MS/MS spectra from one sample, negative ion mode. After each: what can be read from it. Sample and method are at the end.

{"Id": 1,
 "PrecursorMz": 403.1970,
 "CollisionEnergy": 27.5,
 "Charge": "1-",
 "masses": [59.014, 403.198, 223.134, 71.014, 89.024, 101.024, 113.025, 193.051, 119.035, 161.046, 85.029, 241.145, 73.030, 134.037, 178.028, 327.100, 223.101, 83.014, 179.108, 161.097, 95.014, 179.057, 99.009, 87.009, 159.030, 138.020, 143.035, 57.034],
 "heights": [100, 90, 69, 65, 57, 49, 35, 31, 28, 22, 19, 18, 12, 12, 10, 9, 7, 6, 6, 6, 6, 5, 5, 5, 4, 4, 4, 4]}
C19H31O9-; most likely C19H32O9 as [M-H]-. No structure assigned.
Annotated peaks: 403.198 C19H31O9- (precursor) | 241.145 C13H21O4- | 223.134 C13H19O3- | 193.051 C10H9O4- | 179.108 C11H15O2- | 179.057 C6H11O6- | 178.028 C9H6O4-• | 161.097 C11H13O- | 161.046 C6H9O5- | 159.030 C6H7O5- | 143.035 C6H7O4- | 134.037 C8H6O2-• | 119.035 C4H7O4- | 113.025 C5H5O3- | 101.024 C4H5O3- | 99.009 C4H3O3- | 95.014 C5H3O2- | 89.024 C3H5O3- | 87.009 C3H3O3- | 85.029 C4H5O2- | 83.014 C4H3O2- | 73.030 C3H5O2- | 71.014 C3H3O2- | 59.014 C2H3O2- | 57.034 C3H5O-

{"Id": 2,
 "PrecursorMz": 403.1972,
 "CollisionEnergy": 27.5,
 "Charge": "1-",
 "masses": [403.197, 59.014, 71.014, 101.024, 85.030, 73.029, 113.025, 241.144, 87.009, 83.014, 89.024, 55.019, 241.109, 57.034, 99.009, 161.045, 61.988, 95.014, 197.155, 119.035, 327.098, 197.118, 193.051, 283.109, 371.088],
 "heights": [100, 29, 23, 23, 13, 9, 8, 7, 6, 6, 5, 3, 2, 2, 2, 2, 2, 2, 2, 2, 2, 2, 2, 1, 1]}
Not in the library, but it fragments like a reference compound (CC(O)C=CC1C(C)C(OC2OC(CO)C(O)C(O)C2O)C(O)CC1(C)C) offset by +13.9793 = +O -H2. Formula C19H32O9, [M-H]-. Suggests CH2 oxidized to a carbonyl. The link is tentative.
Annotated peaks: 403.197 C19H31O9- (precursor) | 241.144 C13H21O4- | 161.045 C6H9O5- | 119.035 C4H7O4- | 113.025 C5H5O3- | 101.024 C4H5O3- | 99.009 C4H3O3- | 95.014 C5H3O2- | 89.024 C3H5O3- | 87.009 C3H3O3- | 85.030 C4H5O2- | 83.014 C4H3O2- | 73.029 C3H5O2- | 71.014 C3H3O2- | 59.014 C2H3O2- | 57.034 C3H5O- | 55.019 C3H3O-

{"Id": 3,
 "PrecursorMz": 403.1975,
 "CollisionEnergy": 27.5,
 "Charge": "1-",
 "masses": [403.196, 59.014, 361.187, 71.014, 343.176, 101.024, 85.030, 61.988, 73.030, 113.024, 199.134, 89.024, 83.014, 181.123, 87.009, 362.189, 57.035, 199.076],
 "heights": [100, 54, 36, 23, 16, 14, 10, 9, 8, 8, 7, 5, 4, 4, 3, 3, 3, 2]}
The ion is C19H31O9-.
Annotated peaks: 403.196 C19H31O9- (precursor) | 361.187 C17H29O8- (C2H2O lost) | 199.134 C11H19O3- | 199.076 C13H11O2- | 181.123 C11H17O2- | 113.024 C5H5O3- | 101.024 C4H5O3- | 89.024 C3H5O3- | 87.009 C3H3O3- | 85.030 C4H5O2- | 83.014 C4H3O2- | 73.030 C3H5O2- | 71.014 C3H3O2- | 59.014 C2H3O2- | 57.035 C3H5O-

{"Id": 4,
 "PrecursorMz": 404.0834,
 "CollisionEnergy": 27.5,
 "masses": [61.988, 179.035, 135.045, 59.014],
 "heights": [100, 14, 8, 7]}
No confident match or formula.

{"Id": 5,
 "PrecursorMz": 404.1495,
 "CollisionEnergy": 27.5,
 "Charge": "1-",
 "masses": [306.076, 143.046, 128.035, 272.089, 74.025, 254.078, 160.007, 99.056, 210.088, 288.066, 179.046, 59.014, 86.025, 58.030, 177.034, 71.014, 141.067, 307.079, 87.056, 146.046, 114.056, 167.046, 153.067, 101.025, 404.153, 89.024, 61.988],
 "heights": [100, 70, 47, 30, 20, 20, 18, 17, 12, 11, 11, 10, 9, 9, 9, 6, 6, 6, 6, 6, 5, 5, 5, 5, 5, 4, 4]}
C16H26N3O7S-; most likely C16H27N3O7S as [M-H]-. No structure assigned. Likely class: Carboxylic acids and derivatives.
Candidates for C16H27N3O7S [M-H]-, with the chance of each: CCCC(CC=O)SCC(NC(=O)CCC(N)C(=O)O)C(=O)NCC(=O)O, p=0.20 | not listed, p=0.80
Annotated peaks: 404.153 C16H26N3O7S- (precursor) | 306.076 C10H16N3O6S- (C6H10O lost) | 288.066 C10H14N3O5S- | 272.089 C10H14N3O6- | 254.078 C10H12N3O5- | 210.088 C9H12N3O3- | 179.046 C8H7N2O3- | 167.046 C7H7N2O3- | 160.007 C5H6NO3S- | 153.067 C7H9N2O2- | 146.046 C5H8NO4- | 143.046 C5H7N2O3- | 141.067 C6H9N2O2- | 128.035 C5H6NO3- | 114.056 C5H8NO2- | 101.025 C4H5O3- | 99.056 C4H7N2O- | 89.024 C3H5O3- | 87.056 C3H7N2O- | 86.025 C3H4NO2- | 74.025 C2H4NO2- | 71.014 C3H3O2- | 59.014 C2H3O2- | 58.030 C2H4NO-

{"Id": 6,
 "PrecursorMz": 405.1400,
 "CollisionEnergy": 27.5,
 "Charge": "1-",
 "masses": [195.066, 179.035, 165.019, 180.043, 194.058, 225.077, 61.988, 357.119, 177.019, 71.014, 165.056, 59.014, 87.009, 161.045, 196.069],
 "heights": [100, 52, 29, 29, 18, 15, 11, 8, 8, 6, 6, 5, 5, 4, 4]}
The ion is C17H25O11-.
Annotated peaks: 225.077 C11H13O5- | 195.066 C10H11O4- | 194.058 C10H10O4-• | 180.043 C9H8O4-• | 179.035 C9H7O4- | 177.019 C9H5O4- | 165.056 C9H9O3- | 165.019 C8H5O4- | 161.045 C6H9O5- | 87.009 C3H3O3- | 71.014 C3H3O2- | 59.014 C2H3O2-

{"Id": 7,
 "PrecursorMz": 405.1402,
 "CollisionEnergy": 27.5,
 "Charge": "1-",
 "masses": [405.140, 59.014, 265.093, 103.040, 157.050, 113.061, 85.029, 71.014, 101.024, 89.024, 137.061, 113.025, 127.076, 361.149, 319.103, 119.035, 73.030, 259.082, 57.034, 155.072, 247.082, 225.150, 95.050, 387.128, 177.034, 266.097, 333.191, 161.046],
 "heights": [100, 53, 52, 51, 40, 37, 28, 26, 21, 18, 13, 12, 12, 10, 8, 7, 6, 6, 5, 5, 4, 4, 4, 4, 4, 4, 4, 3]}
C17H25O11-; most likely C17H26O11 as [M-H]-. No structure assigned.
Annotated peaks: 405.140 C17H25O11- (precursor) | 265.093 C10H17O8- | 225.150 C13H21O3- | 161.046 C6H9O5- | 157.050 C7H9O4- | 155.072 C8H11O3- | 137.061 C8H9O2- | 127.076 C7H11O2- | 119.035 C4H7O4- | 113.061 C6H9O2- | 113.025 C5H5O3- | 103.040 C4H7O3- | 101.024 C4H5O3- | 95.050 C6H7O- | 89.024 C3H5O3- | 85.029 C4H5O2- | 73.030 C3H5O2- | 71.014 C3H3O2- | 59.014 C2H3O2- | 57.034 C3H5O-

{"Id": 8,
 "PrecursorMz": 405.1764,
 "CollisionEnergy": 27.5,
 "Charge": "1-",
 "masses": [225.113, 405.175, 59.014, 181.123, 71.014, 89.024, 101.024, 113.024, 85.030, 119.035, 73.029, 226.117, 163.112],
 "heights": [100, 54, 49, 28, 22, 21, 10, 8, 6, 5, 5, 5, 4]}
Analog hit: 12:4+3O fatty acyl hexoside | O=C(O)CC1CCC(=O)C1CC=CCCOC1OC(CO)C(O)C(O)C1O | [M-H]- | delta +18.0106 | +H2O. Ion formula C18H29O10-. Most simply water added: a hydrated form, or a less dehydrated ion of the same compound, position undetermined. The formula is firmer than the structure.
Annotated peaks: 405.175 C18H29O10- (precursor) | 225.113 C12H17O4- | 181.123 C11H17O2- | 163.112 C11H15O- | 119.035 C4H7O4- | 113.024 C5H5O3- | 101.024 C4H5O3- | 89.024 C3H5O3- | 85.030 C4H5O2- | 73.029 C3H5O2- | 71.014 C3H3O2- | 59.014 C2H3O2-

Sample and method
Study organism: Melia azedarach
MS platform: Q Exactive
Dataset: Reference metabolome of Melia azedarach, several tissues, redundant spectra removed
